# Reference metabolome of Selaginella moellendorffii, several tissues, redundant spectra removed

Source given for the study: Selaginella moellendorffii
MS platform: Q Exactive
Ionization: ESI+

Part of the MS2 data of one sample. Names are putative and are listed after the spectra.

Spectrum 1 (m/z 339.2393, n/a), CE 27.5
**30-100%** 339.2392 [C17H31N4O3+ (precursor)], 197.1398 [C9H17N4O+], 114.0917 [C6H12NO+]
**10-30%** 321.2283 [C17H29N4O2+ (loss of H2O)]
**0-10%** 84.0564 [C3H6N3+], 293.2335 [C16H29N4O+ (loss of CH2O2)]
Spectrum 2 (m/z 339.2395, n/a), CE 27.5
**30-100%** 197.1399 [C9H17N4O+], 339.2394 [C17H31N4O3+ (precursor)], 321.2287 [C17H29N4O2+ (loss of H2O)], 114.0918 [C6H12NO+]
**10-30%** 70.0661 [C4H8N+], 228.1710 [C11H22N3O2+]
**0-10%** 84.0564 [C3H6N3+], 60.0566, 112.0764 [C6H10NO+], 72.0814 [C4H10N+]
Spectrum 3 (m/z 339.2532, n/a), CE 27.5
**30-100%** 321.2420 [C20H33O3+ (loss of H2O)], 274.9755, 303.2328 [C20H31O2+ (loss of 2 H2O)], 197.1399, 98.9759, 119.0858 [C9H11+], 71.0863 [C5H11+], 81.0706 [C6H9+]
**10-30%** 95.0860 [C7H11+], 121.1016 [C9H13+], 93.0705 [C7H9+], 83.0863 [C6H11+], 111.0806 [C7H11O+], 292.9863, 114.0917, 131.0856 [C10H11+], 133.1012 [C10H13+], 107.0860 [C8H11+]
Spectrum 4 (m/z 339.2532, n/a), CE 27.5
**30-100%** 321.2424 [C20H33O3+ (loss of H2O)], 339.2535 [C20H35O4+ (precursor)]
**10-30%** 135.1170 [C10H15+], 69.0708 [C5H9+], 81.0706 [C6H9+], 93.0704 [C7H9+], 107.0861 [C8H11+], 55.0552 [C4H7+], 95.0861 [C7H11+], 95.0497 [C6H7O+], 83.0863 [C6H11+], 97.0654 [C6H9O+], 79.0551 [C6H7+], 67.0551 [C5H7+], 303.2319 [C20H31O2+ (loss of 2 H2O)]
**0-10%** 71.0865 [C5H11+], 217.1435 [C11H21O4+], 81.0343 [C5H5O+]
Spectrum 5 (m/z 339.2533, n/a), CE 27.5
**30-100%** 321.2429 [C20H33O3+ (loss of H2O)], 303.2322 [C20H31O2+ (loss of 2 H2O)], 133.1013 [C10H13+], 109.1016 [C8H13+], 119.0857 [C9H11+], 165.1274 [C11H17O+], 85.1018 [C6H13+], 81.0706 [C6H9+], 285.2214 [C20H29O+ (loss of 3 H2O)]
**10-30%** 173.1325 [C13H17+], 157.1014 [C12H13+], 67.0551 [C5H7+], 113.0964 [C7H13O+], 219.1742 [C15H23O+], 91.0546 [C7H7+], 107.0862 [C8H11+], 175.1118 [C12H15O+], 95.0862 [C7H11+]
Spectrum 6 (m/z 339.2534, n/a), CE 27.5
**30-100%** 141.1276 [C9H17O+], 119.0858 [C9H11+], 303.2314 [C20H31O2+ (loss of 2 H2O)], 274.9748, 171.1168 [C13H15+], 285.2200, 71.0864 [C5H11+], 91.0549 [C7H7+], 81.0706 [C6H9+]
**10-30%** 99.0811 [C6H11O+], 105.0703 [C8H9+], 169.1223 [C10H17O2+], 67.0550 [C5H7+], 98.9760, 189.1272, 93.0706 [C7H9+], 133.1013 [C10H13+], 71.0500 [C4H7O+]
Spectrum 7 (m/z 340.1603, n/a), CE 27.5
**30-100%** 85.0291 [C4H5O2+], 105.0187 [C3H5O4+], 127.0391 [C6H7O3+], 87.0083 [C3H3O3+], 231.0498, 97.0289 [C5H5O2+], 145.0496 [C6H9O4+]
**10-30%** 109.0287 [C6H5O2+], 69.0344 [C4H5O+], 81.0341 [C5H5O+], 159.0291 [C6H7O5+], 99.0445 [C5H7O2+], 249.0603
**0-10%** 209.1648, 340.1612 [C13H26NO9+ (precursor)], 72.0816, 71.0499 [C4H7O+], 114.0914
Spectrum 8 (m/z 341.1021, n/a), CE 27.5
**30-100%** 341.1020 [C19H17O6+ (precursor)]
**10-30%** 55.0188 [C3H3O+], 253.0855 [C16H13O3+ (loss of C3H4O3)], 263.0695, 170.0962, 281.0817 [C17H13O4+ (loss of C2H4O2)], 323.0912 [C19H15O5+ (loss of H2O)], 309.0768 [C18H13O5+ (loss of CH4O)], 161.0597 [C10H9O2+], 189.0548 [C11H9O3+], 133.0648 [C9H9O+], 137.0597 [C8H9O2+], 201.0546 [C12H9O3+]
**0-10%** 280.0719, 255.0647 [C15H11O4+ (loss of C4H6O2)], 267.0654 [C16H11O4+ (loss of C3H6O2)], 144.0807, 252.0787 [C16H12O3+•]
Spectrum 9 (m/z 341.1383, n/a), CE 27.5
**30-100%** 137.0599 [C8H9O2+], 341.1381 [C20H21O5+ (precursor)], 323.1280 [C20H19O4+ (loss of H2O)], 291.1016 [C19H15O3+ (loss of CH6O2)], 271.0967 [C16H15O4+ (loss of C4H6O)], 187.0755 [C12H11O2+], 270.0883 [C16H14O4+•]
**10-30%** 263.1068 [C18H15O2+ (loss of C2H6O3)], 175.0755 [C11H11O2+], 309.2281, 217.0856 [C13H13O3+], 311.1279 [C19H19O4+ (loss of CH2O)], 231.0804 [C17H11O+], 114.0916, 189.0902, 239.0707 [C15H11O3+], 276.0780 [C18H12O3+•], 248.0828 [C17H12O2+•]
Spectrum 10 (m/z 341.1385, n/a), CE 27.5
**30-100%** 137.0598 [C8H9O2+], 341.1385 [C20H21O5+ (precursor)], 187.0755 [C12H11O2+], 323.1281 [C20H19O4+ (loss of H2O)], 291.1015 [C19H15O3+ (loss of CH6O2)]
**10-30%** 217.0857 [C13H13O3+], 114.0918, 189.0909 [C12H13O2+], 263.1075 [C18H15O2+ (loss of C2H6O3)], 279.1011 [C18H15O3+ (loss of C2H6O2)], 311.1279 [C19H19O4+ (loss of CH2O)], 309.1122 [C19H17O4+ (loss of CH4O)], 197.1397, 129.0701 [C10H9+], 231.0806 [C17H11O+], 173.1395, 281.1176 [C18H17O3+ (loss of C2H4O2)], 156.1133
Spectrum 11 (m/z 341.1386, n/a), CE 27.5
**30-100%** 137.0598 [C8H9O2+], 191.0703 [C11H11O3+], 205.0861 [C12H13O3+], 341.1385 [C20H21O5+ (precursor)]
**10-30%** 175.0754 [C11H11O2+], 217.0860 [C13H13O3+], 163.0754 [C10H11O2+]
**0-10%** 209.0812 [C11H13O4+], 131.0493 [C9H7O+]
Spectrum 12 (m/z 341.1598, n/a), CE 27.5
**30-100%** 69.0708 [C5H9+], 67.0551 [C5H7+], 81.0707 [C6H9+], 69.0344 [C4H5O+], 109.1015 [C8H13+], 151.1117 [C10H15O+], 93.0706 [C7H9+], 107.0859 [C8H11+], 85.0291 [C4H5O2+], 95.0497 [C6H7O+], 237.1482 [C14H21O3+], 79.0550 [C6H7+], 219.1382 [C14H19O2+], 81.0343 [C5H5O+], 95.0861 [C7H11+], 341.1635 [C17H25O7+ (precursor)], 105.0702 [C8H9+], 83.0499 [C5H7O+]

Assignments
1 (339.2393): Likely formula C17H30N4O3 ([M+H]+, ion C17H31N4O3+).
Possible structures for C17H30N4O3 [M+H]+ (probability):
  CC(=O)NCCCCN1CC(C(CCC=C(C)C)C(=O)O)N=C1N (in silico): 0.16
  other: 0.84
2 (339.2395): Likely formula C17H30N4O3 ([M+H]+, ion C17H31N4O3+).
Possible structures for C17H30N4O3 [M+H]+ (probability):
  CC(=O)NCCCCN1CC(C(CCC=C(C)C)C(=O)O)N=C1N (in silico): 0.16
  other: 0.84
3 (339.2532): The ion is C20H35O4+.
4 (339.2532): Likely formula C20H34O4 ([M+H]+, ion C20H35O4+).
5 (339.2533): The ion is C20H35O4+.
6 (339.2534): Likely formula C20H34O4 ([M+H]+, ion C20H35O4+).
7 (340.1603): Likely formula C13H22O9 ([M+NH4]+, ion C13H26NO9+).
Possible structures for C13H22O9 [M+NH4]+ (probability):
  CCCCOC1OC(COC(=O)CC(=O)O)C(O)C(O)C1O (in silico): 0.11
  CC(C)COC1OC(COC(=O)CC(=O)O)C(O)C(O)C1O (in silico): 0.03
  other: 0.86
8 (341.1021): The ion is C19H17O6+.
9 (341.1383): The ion is C20H21O5+.
10 (341.1385): The ion is C20H21O5+.
11 (341.1386): The ion is C20H21O5+.
12 (341.1598): The ion is C17H25O7+.
